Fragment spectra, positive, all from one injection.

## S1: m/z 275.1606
257.151	3
257.128	4
233.150	19	C10H21N2O4+
215.140	13	C10H19N2O3+
201.124	6	C9H17N2O3+
183.113	7	C9H15N2O2+
181.097	43	C9H13N2O2+
163.087	29	C9H11N2O+
154.086	22	C8H12NO2+
140.070	5	C7H10NO2+
139.087	100	C7H11N2O+
112.076	3
Assignment: Ion formula C12H23N2O5+; adduct and structure open. Estimated probability 0.95. It comes off at 1.9 min.

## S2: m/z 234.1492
234.149	100	precursor
217.135	1
216.139	3	C14H18NO+
216.102	1
202.107	1
199.098	1
192.102	1
190.123	1	C12H16NO+
188.107	1
184.098	1
176.107	3	C11H14NO+
174.129	1
170.081	1
166.086	1	C9H12NO2+
162.091	1
157.086	1
156.102	1
155.071	2
146.096	1
142.087	1	C7H12NO2+
138.054	1
136.076	1	C8H10NO+
134.097	1
125.059	1	C7H9O2+
124.076	1	C7H10NO+
122.009	2
113.060	16	C6H9O2+
111.044	1	C6H7O2+
110.060	1	C6H8NO+
101.060	2	C5H9O2+
99.044	2	C5H7O2+
93.057	1
88.022	2
85.065	1	C5H9O+
83.049	1	C5H7O+
81.034	2	C5H5O+
Assignment: Ion formula C14H20NO2+; adduct and structure open. Estimated probability 0.98. It comes off at 1.6 min.

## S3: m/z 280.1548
280.155	100	precursor
263.142	1
263.105	1
262.181	1
262.144	2	C15H20NO3+
262.106	3
262.072	1
252.160	1	C14H22NO3+
234.149	1	C14H20NO2+
234.113	1	C13H16NO3+
220.134	1	C13H18NO2+
220.097	1	C12H14NO3+
216.138	1	C14H18NO+
216.102	1	C13H14NO2+
210.197	1
207.115	1
192.102	1	C11H14NO2+
180.102	1	C10H14NO2+
150.027	1
149.023	1	C8H5O3+
134.096	1	C9H12N+
111.044	1	C6H7O2+
106.118	1
101.060	1	C5H9O2+
100.112	9	C6H14N+
90.884	1
88.076	1	C4H10NO+
83.086	1	C6H11+
83.049	1	C5H7O+
Assignment: Ion formula C15H22NO4+; adduct and structure open. Estimated probability 0.99. It comes off at 1.3 min.

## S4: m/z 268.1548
268.155	100	precursor
250.181	1
250.145	1
250.126	1
250.107	2
250.072	1
232.136	1
232.097	1
232.061	1
223.108	1
222.149	1	C13H20NO2+
222.124	1
222.075	1
208.133	5	C12H18NO2+
206.081	1	C11H12NO3+
204.138	1	C13H18NO+
204.066	1
194.118	3	C11H16NO2+
194.081	1	C10H12NO3+
190.122	1	C12H16NO+
178.087	1	C10H12NO2+
162.128	1	C11H16N+
148.112	1	C10H14N+
127.039	1	C6H7O3+
124.112	1	C8H14N+
100.076	1	C5H10NO+
99.044	1	C5H7O2+
84.081	1	C5H10N+
Assignment: Ion formula C14H22NO4+; adduct and structure open. Estimated probability 0.98. It comes off at 1.5 min.

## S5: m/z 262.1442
262.144	100	precursor
244.133	3	C15H18NO2+
244.096	1
227.091	1
226.122	1	C15H16NO+
218.117	1
216.138	1	C14H18NO+
216.102	1	C13H14NO2+
212.092	1
204.103	1	C12H14NO2+
202.123	1	C13H16NO+
202.086	1	C12H12NO2+
198.127	1	C14H16N+
192.102	2	C11H14NO2+
190.123	1	C12H16NO+
157.076	1
146.097	1	C10H12N+
126.055	1	C6H8NO2+
Assignment: Ion formula C15H20NO3+; adduct and structure open. Estimated probability 1.00. It comes off at 1.8 min.

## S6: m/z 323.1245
323.124	100	precursor
306.098	5	C15H16NO6+
305.151	9
305.113	33	C15H17N2O5+
288.087	2	C15H14NO5+
287.104	15
278.102	3	C14H16NO5+
277.150	2
277.118	9	C14H17N2O4+
263.102	4	C13H15N2O4+
262.108	2	C14H16NO4+
261.125	7
260.092	3	C14H14NO4+
259.107	5	C14H15N2O3+
249.123	2	C13H17N2O3+
244.097	2	C14H14NO3+
243.114	3
234.113	2	C13H16NO3+
233.093	2	C12H13N2O3+
218.081	2	C12H12NO3+
216.102	3	C13H14NO2+
190.086	2	C11H12NO2+
188.108	2	C12H14NO+
164.070	2	C9H10NO2+
162.092	2	C10H12NO+
145.065	2	C10H9O+
143.086	2	C11H11+
136.076	2	C8H10NO+
125.060	2	C7H9O2+
122.060	6	C7H8NO+
111.044	2	C6H7O2+
109.065	2	C7H9O+
105.070	2	C8H9+
99.044	2	C5H7O2+
98.060	2	C5H8NO+
83.049	3	C5H7O+
Assignment: Ion formula C15H19N2O6+; adduct and structure open. Estimated probability 0.99. It comes off at 2.0 min.

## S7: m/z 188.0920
188.093	12	precursor
170.081	8	C8H12NO3+
156.066	35	C7H10NO3+
146.081	76	C6H12NO3+
142.087	4
129.055	4	C6H9O3+
128.071	100	C6H10NO2+
126.055	5	C6H8NO2+
114.055	41	C5H8NO2+
111.044	9	C6H7O2+
106.087	6	C4H12NO2+
98.060	4
96.044	17	C5H6NO+
86.060	18	C4H8NO+
84.045	6	C4H6NO+
82.029	4	C4H4NO+
Assignment: Ion formula C8H14NO4+; adduct and structure open. Class: Organooxygen compounds. Estimated probability 1.00. It comes off at 1.5 min.

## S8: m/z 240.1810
222.149	7
222.077	4
195.123	100	C8H19O5+
180.138	6
177.113	7	C8H17O4+
151.097	6	C6H15O4+
133.086	32
107.071	5	C4H11O3+
103.039	17	C4H7O3+
89.060	50	C4H9O2+
Assignment: Likely formula C10H22O5 ([M+NH4]+, ion C10H26NO5+). Estimated probability 0.94. It comes off at 1.9 min.
Structure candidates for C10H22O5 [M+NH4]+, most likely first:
0.43 3,6,9,12-Tetraoxatetradecan-1-ol, CCOCCOCCOCCOCCO
0.57 something else

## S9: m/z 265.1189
265.120	100	precursor
247.145	3
247.108	26	C13H15N2O3+
237.127	1
229.098	6	C13H13N2O2+
221.129	2	C12H17N2O2+
219.113	2	C12H15N2O2+
205.099	1
203.119	2	C12H15N2O+
201.103	2	C12H13N2O+
188.094	1
187.088	1
179.082	2	C9H11N2O2+
177.103	1
176.107	1	C11H14NO+
175.087	2	C10H11N2O+
174.079	3	C10H10N2O+•
159.081	1
123.080	1
122.072	1
93.070	1
Assignment: Ion formula C13H17N2O4+; adduct and structure open. Estimated probability 1.00. It comes off at 1.9 min.

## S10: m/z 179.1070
179.106	100	precursor
161.096	33	C11H13O+
161.059	1
155.974	1
143.085	1
137.096	2	C9H13O+
137.070	2
136.088	9	C9H12O+•
133.101	3	C10H13+
133.064	1
129.054	1
122.072	2
121.064	2	C8H9O+
119.085	1	C9H11+
109.076	4
105.069	1	C8H9+
101.059	2	C5H9O2+
99.044	2	C5H7O2+
97.029	3	C5H5O2+
95.085	2	C7H11+
87.044	2	C4H7O2+
85.028	1
83.049	1
Assignment: Likely formula C11H14O2 ([M+H]+, ion C11H15O2+). Estimated probability 0.90. It comes off at 1.0 min.

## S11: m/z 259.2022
259.202	100	precursor
200.128	5	C10H18NO3+
182.118	8	C10H16NO2+
172.133	4	C9H18NO2+
159.186	4	C9H23N2+
130.087	6	C6H12NO2+
112.076	77	C6H10NO+
100.112	14	C6H14N+
84.081	4	C5H10N+
81.070	3
Assignment: Ion formula C13H27N2O3+; adduct and structure open. Estimated probability 0.98. It comes off at 1.5 min.

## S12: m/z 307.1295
307.130	100	precursor
290.104	2
289.155	4
289.119	21	C15H17N2O4+
289.083	4
275.147	4
271.145	2
271.108	3	C15H15N2O3+
263.140	3
263.105	1
262.073	1
261.124	5	C14H17N2O3+
245.128	3	C14H17N2O2+
244.098	2	C14H14NO3+
243.139	1
243.115	2
229.140	1
219.114	3	C12H15N2O2+
201.102	2	C12H13N2O+
187.112	1	C13H15O+
177.102	1	C10H13N2O+
174.090	1
173.095	2
152.071	1	C8H10NO2+
147.080	1	C10H11O+
119.086	1	C9H11+
107.086	1	C8H11+
99.044	2	C5H7O2+
97.084	1
96.080	2	C6H10N+
95.049	2	C6H7O+
93.070	1	C7H9+
91.054	1	C7H7+
87.044	1	C4H7O2+
85.029	1	C4H5O2+
81.033	1	C5H5O+
Assignment: Ion formula C15H19N2O5+; adduct and structure open. Estimated probability 1.00. It comes off at 1.9 min.

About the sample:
Source given for the study: environmental samples
MS platform: Q Exactive
Preparation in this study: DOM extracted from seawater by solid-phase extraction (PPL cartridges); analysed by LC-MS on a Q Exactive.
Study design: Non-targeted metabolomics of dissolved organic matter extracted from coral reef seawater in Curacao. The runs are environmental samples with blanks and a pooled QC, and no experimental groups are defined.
Sample metadata: setting: coral reef; method: Q Exactive LC-MS; material: coral reef seawater dissolved organic matter; extract: solid-phase extraction (PPL)
Data set: DOM - Curacao Coral Reef
Tags: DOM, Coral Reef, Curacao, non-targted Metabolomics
